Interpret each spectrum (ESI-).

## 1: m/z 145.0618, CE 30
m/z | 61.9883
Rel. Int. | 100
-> The ion is C5H9N2O3-. (p = 1.00). tR 71 s.

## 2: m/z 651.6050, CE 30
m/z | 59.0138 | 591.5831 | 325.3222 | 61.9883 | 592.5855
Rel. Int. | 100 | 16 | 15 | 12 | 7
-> The ion is C40H79N2O4-. (p = 0.93). tR 661 s.
Peak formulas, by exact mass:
59.0138 C2H3O2-
325.3222 C20H41N2O-
591.5831 C38H75N2O2-

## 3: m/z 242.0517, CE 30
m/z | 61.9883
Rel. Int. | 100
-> Formula only (level 4): ion C6H12NO9-; adduct uncertain. tR 56 s.

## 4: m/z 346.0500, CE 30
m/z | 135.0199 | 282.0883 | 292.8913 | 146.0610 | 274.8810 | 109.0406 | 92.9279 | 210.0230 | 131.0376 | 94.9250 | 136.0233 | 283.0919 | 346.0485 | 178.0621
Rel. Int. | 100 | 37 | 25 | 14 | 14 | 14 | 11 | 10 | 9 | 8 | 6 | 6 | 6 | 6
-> Likely formula C15H13N3O5S ([M-H]-, ion C15H12N3O5S-). Likely class: Benzothiazines. (p = 1.00). tR 46 s.
Possible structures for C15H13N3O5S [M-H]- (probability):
0.40 5'-Hydroxypiroxicam, CN1C(C(=O)Nc2ccc(O)cn2)=C(O)c2ccccc2S1(=O)=O
0.31 CN1C(C(=O)Nc2ncccc2O)=C(O)c2ccccc2S1(=O)=O
0.07 CN1C(C(=O)N=c2ccccn2O)=C(O)c2ccccc2S1(=O)=O
0.22 something else
Peak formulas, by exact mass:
109.0406 C5H5N2O-
146.0610 C9H8NO-
178.0621 C8H8N3O2-
210.0230 C9H8NO3S-
282.0883 C15H12N3O3-
346.0485 C15H12N3O5S- (precursor)

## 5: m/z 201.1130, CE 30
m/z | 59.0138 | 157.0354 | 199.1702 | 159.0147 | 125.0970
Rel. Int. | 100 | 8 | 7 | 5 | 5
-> The ion is C10H17O4-. (p = 1.00). tR 718 s.
Peak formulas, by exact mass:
59.0138 C2H3O2-
125.0970 C8H13O-

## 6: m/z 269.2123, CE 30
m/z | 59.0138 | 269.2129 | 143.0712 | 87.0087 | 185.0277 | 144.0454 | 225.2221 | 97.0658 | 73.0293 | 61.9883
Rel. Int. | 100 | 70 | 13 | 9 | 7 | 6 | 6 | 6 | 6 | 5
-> The ion is C16H29O3-. (p = 0.96). tR 745 s.
Peak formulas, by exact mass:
59.0138 C2H3O2-
73.0293 C3H5O2-
87.0087 C3H3O3-
97.0658 C6H9O-
143.0712 C7H11O3-
225.2221 C15H29O-
269.2129 C16H29O3- (precursor)

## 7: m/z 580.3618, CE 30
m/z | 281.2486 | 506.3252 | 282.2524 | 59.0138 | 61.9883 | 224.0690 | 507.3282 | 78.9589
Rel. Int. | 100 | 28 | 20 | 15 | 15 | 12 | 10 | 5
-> The ion is C28H55NO9P-. Likely class: Glycerophospholipids. (p = 1.00). tR 434 s.
Peak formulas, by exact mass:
59.0138 C2H3O2-
78.9589 O3P-
224.0690 C7H15NO5P-
281.2486 C18H33O2-
506.3252 C25H49NO7P-

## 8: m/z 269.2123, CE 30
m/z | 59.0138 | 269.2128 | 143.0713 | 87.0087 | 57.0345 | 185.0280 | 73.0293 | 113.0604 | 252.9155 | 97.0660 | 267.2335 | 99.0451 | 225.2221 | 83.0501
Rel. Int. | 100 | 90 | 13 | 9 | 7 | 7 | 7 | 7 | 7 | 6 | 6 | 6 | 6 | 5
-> The ion is C16H29O3-. (p = 0.95). tR 707 s.
Peak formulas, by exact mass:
57.0345 C3H5O-
59.0138 C2H3O2-
73.0293 C3H5O2-
83.0501 C5H7O-
87.0087 C3H3O3-
97.0660 C6H9O-
99.0451 C5H7O2-
113.0604 C6H9O2-
143.0713 C7H11O3-
225.2221 C15H29O-
269.2128 C16H29O3- (precursor)

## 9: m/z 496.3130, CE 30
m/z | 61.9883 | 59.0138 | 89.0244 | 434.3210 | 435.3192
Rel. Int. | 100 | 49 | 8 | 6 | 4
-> The ion is best explained as C23H46NO10-. tR 564 s.
Peak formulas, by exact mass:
59.0138 C2H3O2-
89.0244 C3H5O3-

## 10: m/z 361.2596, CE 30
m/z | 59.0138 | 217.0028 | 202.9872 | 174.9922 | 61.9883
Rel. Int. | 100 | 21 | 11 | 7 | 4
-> The ion is C19H37O6-. (p = 0.94). tR 226 s.
Peak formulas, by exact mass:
59.0138 C2H3O2-

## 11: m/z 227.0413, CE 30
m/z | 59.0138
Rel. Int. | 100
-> Best formula C6H12O9 as [M-H]-; not identified further. tR 655 s.
Peak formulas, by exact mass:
59.0138 C2H3O2-

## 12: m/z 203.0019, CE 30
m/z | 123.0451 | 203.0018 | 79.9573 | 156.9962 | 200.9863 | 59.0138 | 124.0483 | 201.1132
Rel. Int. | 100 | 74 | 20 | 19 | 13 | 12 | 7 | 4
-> The ion is C7H7O5S-. Likely class: Organic sulfuric acids and derivatives. (p = 1.00). tR 46 s.
Peak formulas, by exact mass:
59.0138 C2H3O2-
123.0451 C7H7O2-
156.9962 C6H5O3S-
203.0018 C7H7O5S- (precursor)

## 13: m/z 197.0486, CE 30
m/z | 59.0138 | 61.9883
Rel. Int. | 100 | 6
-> C6H13O5S- fits the precursor and fragments; [M-H]- of C6H14O5S. Structure not assigned. tR 662 s.
Peak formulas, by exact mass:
59.0138 C2H3O2-

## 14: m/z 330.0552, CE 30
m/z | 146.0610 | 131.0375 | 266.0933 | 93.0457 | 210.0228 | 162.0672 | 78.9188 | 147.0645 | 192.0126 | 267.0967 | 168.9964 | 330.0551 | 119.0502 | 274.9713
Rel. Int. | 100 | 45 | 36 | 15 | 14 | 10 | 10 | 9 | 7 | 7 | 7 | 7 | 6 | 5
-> [M-H]-, C15H13N3O4S, CN1C(C(O)=Nc2ccccn2)=C(O)c2ccccc2S1(=O)=O, Piroxicam [level 2] The isomer CN1C(C(=O)Nc2ccccn2)C(=O)c2ccccc2S1(=O)=O fits about as well. Class: Organoheterocyclic compounds / Benzothiazines. tR 45 s.
Peak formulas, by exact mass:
93.0457 C5H5N2-
119.0502 C8H7O-
131.0375 C8H5NO-•
146.0610 C9H8NO-
162.0672 C8H8N3O-
168.9964 C7H5O3S-
192.0126 C9H6NO2S-
210.0228 C9H8NO3S-
266.0933 C15H12N3O2-
330.0551 C15H12N3O4S- (precursor)

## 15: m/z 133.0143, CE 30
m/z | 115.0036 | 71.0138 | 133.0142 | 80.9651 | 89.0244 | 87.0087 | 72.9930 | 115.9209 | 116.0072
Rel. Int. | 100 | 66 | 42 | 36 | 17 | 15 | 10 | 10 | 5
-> The ion is C4H5O5-. (p = 1.00). tR 8 s.
Peak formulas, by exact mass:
71.0138 C3H3O2-
72.9930 C2HO3-
87.0087 C3H3O3-
89.0244 C3H5O3-
115.0036 C4H3O4-
133.0142 C4H5O5- (precursor)

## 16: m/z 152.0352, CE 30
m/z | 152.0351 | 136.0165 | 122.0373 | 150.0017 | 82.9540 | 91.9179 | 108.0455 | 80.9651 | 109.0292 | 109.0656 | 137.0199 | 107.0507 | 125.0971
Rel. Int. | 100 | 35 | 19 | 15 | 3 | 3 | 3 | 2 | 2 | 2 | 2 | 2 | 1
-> The ion is C7H6NO3-. Likely class: Phenols. (p = 0.99). tR 103 s.
Peak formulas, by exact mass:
108.0455 C6H6NO-
109.0292 C6H5O2-
136.0165 C7H4O3-•
152.0351 C7H6NO3- (precursor)

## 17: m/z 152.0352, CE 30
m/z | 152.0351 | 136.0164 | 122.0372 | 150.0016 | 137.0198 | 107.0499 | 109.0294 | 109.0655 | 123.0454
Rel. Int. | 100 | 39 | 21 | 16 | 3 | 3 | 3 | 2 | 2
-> The ion is C7H6NO3-. Likely class: Phenols. (p = 0.99). tR 80 s.
Peak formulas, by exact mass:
109.0294 C6H5O2-
136.0164 C7H4O3-•
152.0351 C7H6NO3- (precursor)

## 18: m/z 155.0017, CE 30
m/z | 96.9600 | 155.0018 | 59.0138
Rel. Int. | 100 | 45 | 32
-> Ion C3H7O5S-; neutral C3H8O5S, RDBE 0; structure open. tR 45 s.
Peak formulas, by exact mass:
59.0138 C2H3O2-
96.9600 HO4S-
155.0018 C3H7O5S- (precursor)

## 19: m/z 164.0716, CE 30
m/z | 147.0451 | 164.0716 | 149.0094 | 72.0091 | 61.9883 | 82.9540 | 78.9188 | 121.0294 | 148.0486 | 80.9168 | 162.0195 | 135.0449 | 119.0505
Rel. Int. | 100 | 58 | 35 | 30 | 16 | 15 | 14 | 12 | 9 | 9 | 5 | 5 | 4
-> The ion is C9H10NO2-. Likely class: Carboxylic acids and derivatives. (p = 1.00). tR 67 s.
Peak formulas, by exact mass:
72.0091 C2H2NO2-
119.0505 C8H7O-
121.0294 C7H5O2-
135.0449 C8H7O2-
147.0451 C9H7O2-
164.0716 C9H10NO2- (precursor)

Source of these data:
Organism or sample type: Homo sapiens
Instrument: Thermo Q Exactive Orbitrap
Material: blood serum
Clinical group: treatment-resistant depression
Sample: treatment: D; sample source: Blood serum; chromatography: Reversed phase; ACQUITY UPLC BEH C18 (50 x 2.1 mm, 1.7 µm)
Dataset: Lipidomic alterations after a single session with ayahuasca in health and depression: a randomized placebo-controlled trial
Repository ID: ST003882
